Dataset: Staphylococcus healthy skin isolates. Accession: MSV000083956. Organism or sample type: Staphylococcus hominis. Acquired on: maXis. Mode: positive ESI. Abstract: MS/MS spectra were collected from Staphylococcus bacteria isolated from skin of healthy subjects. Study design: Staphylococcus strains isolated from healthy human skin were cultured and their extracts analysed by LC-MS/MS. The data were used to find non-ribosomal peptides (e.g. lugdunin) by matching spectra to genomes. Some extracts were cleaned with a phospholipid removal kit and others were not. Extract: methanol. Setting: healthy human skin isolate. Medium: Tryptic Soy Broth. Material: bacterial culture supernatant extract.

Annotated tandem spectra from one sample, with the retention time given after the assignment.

{"spectrum_id": "S1", "selected_ion_mz": 317.0920, "precursor_charge": "1+", "peak_list": [[141.098, 567], [216.082, 1115, "C16H10N+"], [241.148, 585], [242.082, 914], [243.092, 3035, "C17H11N2+ (C2H2O3 lost)"], [243.126, 347], [253.074, 987], [254.069, 914], [271.045, 640], [271.088, 1627, "C18H11N2O+ (CH2O2 lost)"], [272.079, 1078], [273.050, 823], [276.132, 914], [289.100, 6875, "C18H13N2O2+ (CO lost)"], [290.093, 1298], [291.111, 786], [317.093, 10000, "precursor"]]}
Call: Ion C19H13N2O3+, likely [M+H]+ of C19H12N2O3; structure open. Retention time: 5.05 min.
Possible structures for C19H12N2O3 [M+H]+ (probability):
1-benzoyl-9H-pyrido[3,4-b]indole-3-carboxylic acid, O=C(O)c1cc2c([nH]c3ccccc32)c(C(=O)c2ccccc2)n1, p=0.16
none of these, p=0.84

{"spectrum_id": "S2", "selected_ion_mz": 302.2064, "precursor_charge": "1+", "peak_list": [[86.097, 864, "C5H12N+"], [116.072, 971], [118.087, 674, "C5H12NO2+"], [157.133, 6567, "C8H17N2O+"], [158.134, 491], [185.128, 10000, "C9H17N2O2+"], [186.130, 1462], [231.171, 875, "C11H23N2O3+ (C3H5NO lost)"], [261.122, 329], [302.206, 1787, "precursor"]]}
Call: Ion C14H28N3O4+, likely [M+H]+ of C14H27N3O4; structure open. Retention time: 2.01 min.
Possible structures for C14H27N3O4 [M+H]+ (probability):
Ala-Ile-Val, CCC(C)C(NC(=O)C(C)N)C(=O)NC(C(=O)O)C(C)C, p=0.07
Ala-Leu-Val, CC(C)CC(NC(=O)C(C)N)C(=O)NC(C(=O)O)C(C)C, p=0.05
none of these, p=0.88

{"spectrum_id": "S3", "selected_ion_mz": 177.1382, "precursor_charge": "1+", "peak_list": [[120.049, 1477], [135.093, 1187, "C8H11N2+ (C3H6 lost)"], [160.114, 897], [162.117, 2217], [177.139, 10000, "precursor"]]}
Call: Ion C11H17N2+, likely [M+H]+ of C11H16N2; structure open. Retention time: 4.34 min.

{"spectrum_id": "S4", "selected_ion_mz": 409.2430, "precursor_charge": "1+", "peak_list": [[139.123, 2008, "C8H15N2+"], [167.119, 1924, "C9H15N2O+"], [168.119, 229], [195.112, 10000, "C10H15N2O2+"], [196.117, 1190], [215.138, 1298, "C10H19N2O3+"], [227.176, 536, "C12H23N2O2+"], [292.164, 483, "C15H22N3O3+"], [391.234, 252], [409.242, 1328, "precursor"]]}
Call: Ion C20H33N4O5+, likely [M+H]+ of C20H32N4O5; structure open. Retention time: 2.42 min.
Possible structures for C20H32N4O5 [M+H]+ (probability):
CC(C)C(NC(=O)C1CCCN1C(=O)C1CCCN1C(=O)C1CCCN1)C(=O)O (in silico), p=0.07
CC(C)C(NC(=O)C1CCCN1C(=O)C1CCCN1)C(=O)N1CCCC1C(=O)O (in silico), p=0.05
none of these, p=0.88

{"spectrum_id": "S5", "selected_ion_mz": 261.1427, "precursor_charge": "1+", "peak_list": [[86.099, 3635], [130.087, 919, "C6H12NO2+"], [132.101, 5811, "C6H14NO2+"], [147.113, 1603, "C6H15N2O2+"], [150.056, 934, "C8H8NO2+"], [157.132, 5308, "C8H17N2O+"], [167.082, 1989, "C8H11N2O2+ (C3H10O3 lost)"], [185.127, 4490, "C9H17N2O2+ (C2H4O3 lost)"], [188.071, 1427], [213.086, 1100, "C9H13N2O4+ (C2H8O lost)"], [215.078, 804], [215.136, 798], [226.150, 959], [244.122, 1226], [244.165, 4802], [245.091, 2551], [246.086, 1000], [261.142, 10000, "precursor"]]}
Call: Ion C11H21N2O5+, likely [M+H]+ of C11H20N2O5; structure open. Retention time: 1.56 min.

{"spectrum_id": "S6", "selected_ion_mz": 245.1850, "precursor_charge": "1+", "peak_list": [[86.097, 4055, "C5H12N+"], [87.101, 241], [106.056, 142], [116.072, 175, "C5H10NO2+"], [129.103, 199, "C6H13N2O+"], [130.045, 179], [132.098, 309], [182.154, 142], [198.135, 253], [199.119, 172], [199.177, 287], [201.102, 138], [215.148, 229], [217.132, 461], [225.123, 177], [226.113, 236], [226.164, 159], [245.184, 10000, "precursor"]]}
Call: Ion C12H25N2O3+, likely [M+H]+ of C12H24N2O3; structure open. Likely class: Carboxylic acids and derivatives. Retention time: 2.08 min.
Possible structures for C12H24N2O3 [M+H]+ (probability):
Leucylleucine, CC(C)CC(N)C(=O)NC(CC(C)C)C(=O)O, p=0.25
H-Leu-Ile-OH, CCC(C)C(NC(=O)C(N)CC(C)C)C(=O)O, p=0.12
2-(2-aminohexanoylamino)-4-methylpentanoic acid, CCCCC(N)C(=O)NC(CC(C)C)C(=O)O, p=0.05
H-Ile-Leu-OH, CCC(C)C(N)C(=O)NC(CC(C)C)C(=O)O, p=0.05
none of these, p=0.53

{"spectrum_id": "S7", "selected_ion_mz": 318.2060, "precursor_charge": "1+", "peak_list": [[120.080, 3218, "C8H10N+"], [121.079, 919], [135.120, 1925], [166.047, 831], [166.087, 10000, "C9H12NO2+"], [205.057, 1663], [234.907, 1378], [247.725, 306], [270.919, 1094], [272.200, 897, "C18H26NO+ (CH2O2 lost)"], [301.082, 941], [301.226, 591], [314.171, 984]]}
Call: Composition C19H28NO3+; not identified further. Retention time: 5.39 min.

{"spectrum_id": "S8", "selected_ion_mz": 221.1175, "precursor_charge": "1+", "peak_list": [[131.092, 251], [146.059, 300], [161.097, 10000, "C11H13O+ (C2H4O2 lost)"], [162.105, 1023], [175.091, 330], [175.113, 649, "C12H15O+ (CH2O2 lost)"], [179.103, 334], [203.108, 1447, "C13H15O2+ (H2O lost)"], [207.074, 359], [221.116, 1318, "precursor"]]}
Call: Composition C13H17O3+; not identified further. Retention time: 6.11 min.

{"spectrum_id": "S9", "selected_ion_mz": 439.2917, "precursor_charge": "1+", "peak_list": [[116.072, 2057, "C5H10NO2+"], [147.079, 588], [169.133, 731, "C9H17N2O+"], [183.149, 3535, "C10H19N2O+"], [185.161, 967], [197.126, 820], [211.142, 7290, "C11H19N2O2+"], [212.150, 496], [213.158, 1498, "C11H21N2O2+"], [226.117, 840, "C10H16N3O3+"], [229.154, 3674, "C11H21N2O3+"], [310.214, 559], [324.234, 1038], [326.211, 1753, "C21H28NO2+"], [326.243, 1891, "C17H32N3O3+"], [327.210, 488], [342.237, 511, "C17H32N3O4+ (C5H7NO lost)"], [439.291, 10000, "precursor"]]}
Call: Ion C22H39N4O5+, likely [M+H]+ of C22H38N4O5; structure open. Retention time: 2.99 min.
Possible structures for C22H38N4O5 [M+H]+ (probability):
CCC(C)C(N)C(=O)N1CCCC1C(=O)NC(CC(C)C)C(=O)N1CCCC1C(=O)O (in silico), p=0.07
CC(C)CC(N)C(=O)N1CCCC1C(=O)NC(CC(C)C)C(=O)N1CCCC1C(=O)O (in silico), p=0.06
CCC(C)C(NC(=O)C1CCCN1C(=O)C(N)CC(C)C)C(=O)N1CCCC1C(=O)O (in silico), p=0.04
none of these, p=0.83

{"spectrum_id": "S10", "selected_ion_mz": 674.4647, "precursor_charge": "1+", "peak_list": [[259.164, 1654], [267.122, 5840, "C14H19O5+"], [323.182, 10000], [324.155, 1460], [379.252, 1490], [415.170, 2756], [433.182, 5039, "C23H29O8+"], [471.233, 1654], [489.250, 3054, "C27H37O8+"], [527.299, 3159], [528.304, 2266], [545.313, 9463, "C31H45O8+"], [546.305, 1937, "C30H44NO8+"], [584.336, 1445], [601.366, 5098, "C35H53O8+ (C4H11N lost)"], [602.367, 2220], [657.427, 1520, "C39H61O8+ (NH3 lost)"], [674.464, 3936, "precursor"]]}
Call: Composition C39H64NO8+; not identified further. Retention time: 7.43 min.

{"spectrum_id": "S11", "selected_ion_mz": 320.2670, "precursor_charge": "1+", "peak_list": [[86.098, 359], [161.114, 386], [162.131, 268], [177.143, 257], [231.143, 306], [236.884, 241], [259.215, 204], [262.223, 418], [275.249, 1100, "C18H31N2+ (CH3NO lost)"], [282.255, 225], [303.167, 300], [303.246, 10000, "C19H31N2O+ (NH3 lost)"], [304.249, 2494]]}
Call: Ion C19H34N3O+, likely [M+H]+ of C19H33N3O; structure open. Retention time: 5.24 min.
Possible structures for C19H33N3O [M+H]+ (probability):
CC(C)CC(CCN(C(C)C)C(C)C)(C(N)=O)c1ccccn1, p=0.23
3-tetradecylpyrazine-2-carboxamide, CCCCCCCCCCCCCCc1nccnc1C(N)=O, p=0.06
none of these, p=0.71

{"spectrum_id": "S12", "selected_ion_mz": 312.1337, "precursor_charge": "1+", "peak_list": [[107.086, 398, "C8H11+"], [115.079, 428], [167.060, 2881, "C11H7N2+"], [167.108, 435], [168.064, 385], [185.071, 3037, "C11H9N2O+"], [195.051, 348], [197.113, 354], [207.175, 671], [213.064, 1460, "C12H9N2O2+ (C5H9NO lost)"], [214.068, 453], [221.173, 416], [248.087, 398], [248.120, 416, "C16H14N3+ (CH2O2 + H2O lost)"], [266.128, 8638, "C16H16N3O+ (CH2O2 lost)"], [267.126, 1062], [277.214, 826], [312.133, 10000, "precursor"]]}
Call: Ion C17H18N3O3+, likely [M+H]+ of C17H17N3O3; structure open. Retention time: 4.94 min.
Possible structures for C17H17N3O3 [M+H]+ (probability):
CC(C)C(NC(=O)c1nccc2c1[nH]c1ccccc12)C(=O)O (in silico), p=0.09
CC(C)C(NC(=O)c1cc2c(cn1)[nH]c1ccccc12)C(=O)O, p=0.05
none of these, p=0.86

{"spectrum_id": "S13", "selected_ion_mz": 267.2684, "precursor_charge": "1+", "peak_list": [[81.072, 1316], [83.085, 468, "C6H11+"], [85.102, 3362, "C6H13+"], [95.086, 10000, "C7H11+"], [96.089, 1754], [97.102, 4502, "C7H13+"], [109.103, 2690], [111.118, 1637, "C8H15+"], [123.105, 1666], [165.167, 1111], [221.182, 1578], [249.218, 1521]]}
Call: Composition C18H35O+; not identified further. Retention time: 8.21 min.
Possible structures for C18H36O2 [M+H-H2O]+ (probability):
stearic acid, CCCCCCCCCCCCCCCCCC(=O)O, p=0.10
none of these, p=0.90

{"spectrum_id": "S14", "selected_ion_mz": 552.3726, "precursor_charge": "1+", "peak_list": [[183.148, 1569, "C10H19N2O+"], [184.153, 238], [211.143, 3318, "C11H19N2O2+"], [212.143, 241], [229.153, 6748, "C11H21N2O3+"], [230.111, 1525], [230.157, 1315], [231.117, 202], [244.127, 157], [263.136, 200], [306.211, 443, "C12H28N5O4+"], [324.226, 918], [325.226, 185], [326.197, 421, "C17H28NO5+"], [337.225, 223], [342.232, 302, "C12H32N5O6+"], [360.192, 229], [552.373, 10000, "precursor"]]}
Call: Ion C28H50N5O6+, likely [M+H]+ of C28H49N5O6; structure open. Retention time: 3.49 min.
Possible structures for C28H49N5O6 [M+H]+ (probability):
CC(C)CC(N)C(=O)N1CCCC1C(=O)NC(CC(C)C)C(=O)N1CCCC1C(=O)NC(CC(C)C)C(=O)O, p=0.33
CCC(C)C(N)C(=O)N1CCCC1C(=O)NC(C(=O)N1CCCC1C(=O)NC(C(=O)O)C(C)CC)C(C)CC (in silico), p=0.10
none of these, p=0.57

{"spectrum_id": "S15", "selected_ion_mz": 427.2910, "precursor_charge": "1+", "peak_list": [[116.071, 692, "C5H10NO2+"], [148.060, 610, "C5H10NO4+"], [169.135, 581, "C9H17N2O+"], [183.150, 774, "C10H19N2O+"], [187.108, 718, "C8H15N2O3+"], [195.111, 630], [197.128, 742, "C10H17N2O2+"], [199.144, 514, "C10H19N2O2+"], [215.111, 898, "C8H15N4O3+"], [215.139, 10000, "C10H19N2O3+"], [216.140, 914], [229.155, 658, "C11H21N2O3+"], [263.141, 645], [284.124, 878, "C12H18N3O5+"], [312.228, 1014, "C16H30N3O3+"], [328.222, 572, "C16H30N3O4+ (C5H9NO lost)"], [397.207, 374], [427.289, 3518, "precursor"]]}
Call: Ion C21H39N4O5+, likely [M+H]+ of C21H38N4O5; structure open. Retention time: 2.69 min.

{"spectrum_id": "S16", "selected_ion_mz": 583.5274, "precursor_charge": "1+", "peak_list": [[95.071, 431], [95.087, 735, "C7H11+"], [207.218, 414], [243.225, 452], [271.226, 431, "C16H31O3+"], [285.276, 507, "C18H37O2+"], [299.257, 10000, "C18H35O3+"], [300.261, 2017], [301.276, 403, "C18H37O3+"], [341.239, 469], [341.306, 8623, "C21H41O3+"], [342.264, 425], [342.309, 2284], [343.303, 420], [369.333, 872, "C23H45O3+"], [565.519, 7202, "C36H69O4+ (H2O lost)"], [566.518, 2666], [567.507, 469]]}
Call: Ion formula probably C36H71O5+. Retention time: 9.61 min.

{"spectrum_id": "S17", "selected_ion_mz": 278.1888, "precursor_charge": "1+", "peak_list": [[91.053, 398, "C7H7+"], [117.049, 207], [117.070, 264, "C9H9+"], [129.069, 170, "C10H9+"], [129.100, 161], [179.065, 158], [179.087, 228, "C14H11+ (C6H13N lost)"], [190.089, 170], [191.086, 921, "C15H11+ (C5H13N lost)"], [192.092, 654], [193.102, 389, "C15H13+ (C5H11N lost)"], [203.090, 280], [205.115, 228], [231.120, 179], [233.079, 188], [233.132, 2170, "C18H17+ (C2H7N lost)"], [234.135, 419], [278.190, 10000, "precursor"]]}
Call: Composition C20H24N+; not identified further. Retention time: 4.09 min.

{"spectrum_id": "S18", "selected_ion_mz": 303.1689, "precursor_charge": "1+", "peak_list": [[135.124, 380], [156.080, 1119, "C11H10N+"], [159.089, 3042], [187.089, 984], [188.072, 10000, "C11H10NO2+"], [205.097, 5591, "C11H13N2O2+ (C6H10O lost)"], [208.757, 604], [213.101, 828, "C13H13N2O+ (C4H10O2 lost)"], [240.100, 917, "C15H14NO2+ (C2H9NO lost)"], [241.152, 828], [250.153, 739], [257.164, 2416, "C16H21N2O+ (CH2O2 lost)"], [258.144, 582], [260.218, 760], [286.177, 895], [303.173, 2930, "precursor"]]}
Call: Ion C17H23N2O3+, likely [M+H]+ of C17H22N2O3; structure open. Retention time: 4.24 min.

{"spectrum_id": "S19", "selected_ion_mz": 399.1643, "precursor_charge": "1+", "peak_list": [[167.058, 826, "C11H7N2+"], [168.065, 210], [181.079, 297], [185.069, 895, "C11H9N2O+"], [213.061, 1135, "C7H9N4O4+"], [229.152, 362], [237.091, 240], [248.113, 541], [249.122, 312], [263.124, 236], [266.052, 270], [266.129, 10000, "C16H16N3O+"], [267.133, 891], [294.122, 1923, "C17H16N3O2+"], [295.121, 697, "C16H15N4O2+"], [298.153, 202], [323.113, 316], [399.170, 3169, "precursor"]]}
Call: Ion C20H23N4O5+, likely [M+H]+ of C20H22N4O5; structure open. Retention time: 4.31 min.
Possible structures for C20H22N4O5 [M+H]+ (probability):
CC(C)C(NC(=O)c1cc2c(cn1)[nH]c1ccccc12)C(=O)NC(CO)C(=O)O (in silico), p=0.21
none of these, p=0.79

{"spectrum_id": "S20", "selected_ion_mz": 229.1171, "precursor_charge": "1+", "peak_list": [[84.043, 414, "C4H6NO+"], [86.099, 672], [115.088, 228], [116.016, 203], [116.071, 8049, "C5H10NO2+"], [117.074, 558], [118.085, 1374, "C5H12NO2+"], [130.045, 325], [141.096, 239], [156.074, 197], [183.113, 7777, "C9H15N2O2+ (CH2O2 lost)"], [184.044, 225], [184.115, 369], [185.168, 225], [211.106, 2292, "C10H15N2O3+ (H2O lost)"], [212.098, 216], [213.160, 228], [229.117, 10000, "precursor"]]}
Call: Composition C10H17N2O4+; not identified further. Possibly formed in the source. Retention time: 1.53 min.

{"spectrum_id": "S21", "selected_ion_mz": 280.2623, "precursor_charge": "1+", "peak_list": [[99.053, 660], [101.098, 482], [107.089, 553], [114.090, 535, "C6H12NO+"], [123.079, 508, "C8H11O+"], [125.096, 696, "C8H13O+"], [139.112, 482, "C9H15O+"], [140.153, 687], [165.170, 571], [179.180, 1044, "C13H23+"], [182.151, 839], [199.188, 580], [205.137, 553], [245.225, 2712, "C18H29+ (H2O + NH3 lost)"], [246.238, 651], [263.237, 4666, "C18H31O+ (NH3 lost)"], [264.237, 883], [280.262, 10000, "precursor"]]}
Call: Composition C18H34NO+; not identified further. Retention time: 6.82 min.

{"spectrum_id": "S22", "selected_ion_mz": 236.1279, "precursor_charge": "1+", "peak_list": [[107.054, 286], [120.082, 3484, "C8H10N+"], [149.054, 258], [165.985, 318], [166.048, 302], [166.086, 10000, "C9H12NO2+ (C4H6O lost)"], [167.094, 616], [190.127, 2048], [236.128, 2089, "precursor"]]}
Call: Ion formula probably C13H18NO3+. Retention time: 3.46 min.
Possible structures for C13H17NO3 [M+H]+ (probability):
2-(2-methylpropanoylamino)-3-phenylpropanoic acid, CC(C)C(=O)NC(Cc1ccccc1)C(=O)O, p=0.29
Phe-C4:0, CCCC(=O)NC(Cc1ccccc1)C(=O)O, p=0.16
none of these, p=0.55

{"spectrum_id": "S23", "selected_ion_mz": 255.0760, "precursor_charge": "1+", "peak_list": [[181.076, 1945, "C12H9N2+ (C2H2O3 lost)"], [182.080, 525], [209.072, 1976, "C13H9N2O+ (CH2O2 lost)"], [210.069, 143], [227.079, 6836, "C13H11N2O2+ (CO lost)"], [228.082, 942], [237.073, 374], [255.075, 10000, "precursor"]]}
Call: Ion C14H11N2O3+, likely [M+H]+ of C14H10N2O3; structure open. Retention time: 4.05 min.
Possible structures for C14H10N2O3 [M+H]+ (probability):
9H-Pyrido(3,4-b)indole-3-carboxylic acid, 1-acetyl-, CC(=O)c1nc(C(=O)O)cc2c1[nH]c1ccccc12, p=0.15
O=C(O)c1cc2c([nH]c3ccccc32)c(C=CO)n1 (in silico), p=0.10
none of these, p=0.75

{"spectrum_id": "S24", "selected_ion_mz": 555.4969, "precursor_charge": "1+", "peak_list": [[271.220, 510], [299.256, 10000, "C18H35O3+"], [300.257, 1744], [313.272, 8193, "C19H37O3+"], [314.278, 2054], [341.301, 275], [537.487, 7485, "C34H65O4+ (H2O lost)"], [538.490, 2178], [539.495, 439]]}
Call: Ion C34H67O5+, likely [M+H]+ of C34H66O5; structure open. Likely class: Glycerolipids. Retention time: 9.13 min.

{"spectrum_id": "S25", "selected_ion_mz": 298.2723, "precursor_charge": "1+", "peak_list": [[83.079, 257], [95.087, 253], [99.117, 273], [103.076, 688, "C5H11O2+"], [107.087, 232], [109.104, 277], [111.112, 228], [121.100, 228], [127.148, 273], [219.212, 232], [239.234, 3223, "C16H31O+ (C2H5NO lost)"], [240.174, 273], [240.237, 635], [241.240, 236], [257.245, 10000, "C16H33O2+ (C2H3N lost)"], [258.248, 1438], [259.265, 269], [275.253, 1181]]}
Call: Composition C18H36NO2+; not identified further. Retention time: 7.64 min.

{"spectrum_id": "S26", "selected_ion_mz": 399.2592, "precursor_charge": "1+", "peak_list": [[110.072, 347], [116.070, 403, "C5H10NO2+"], [143.118, 367], [171.112, 648, "C8H15N2O2+"], [211.143, 239], [215.139, 1454, "C10H19N2O3+"], [216.147, 228], [229.154, 10000, "C11H21N2O3+"], [230.156, 1353], [245.111, 626, "C10H17N2O5+"], [284.161, 395], [284.196, 886, "C14H26N3O3+"], [285.197, 204], [351.237, 235], [397.241, 506], [399.260, 1179, "precursor"]]}
Call: Ion C19H35N4O5+, likely [M+H]+ of C19H34N4O5; structure open. Retention time: 2.42 min.
Possible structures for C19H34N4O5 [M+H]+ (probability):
CCC(C)C(NC(=O)C1CCCN1C(=O)C(NC(=O)C(C)N)C(C)C)C(=O)O, p=0.18
none of these, p=0.82

{"spectrum_id": "S27", "selected_ion_mz": 198.1285, "precursor_charge": "1+", "peak_list": [[91.056, 4148, "C7H7+"], [92.048, 611, "C6H6N+"], [92.081, 267], [101.944, 789], [106.063, 840], [169.105, 1069], [175.980, 496], [179.091, 649], [180.079, 789], [181.101, 636, "C14H13+ (NH3 lost)"], [182.109, 1285], [198.126, 10000, "precursor"]]}
Call: Composition C14H16N+; not identified further. Retention time: 9.94 min.
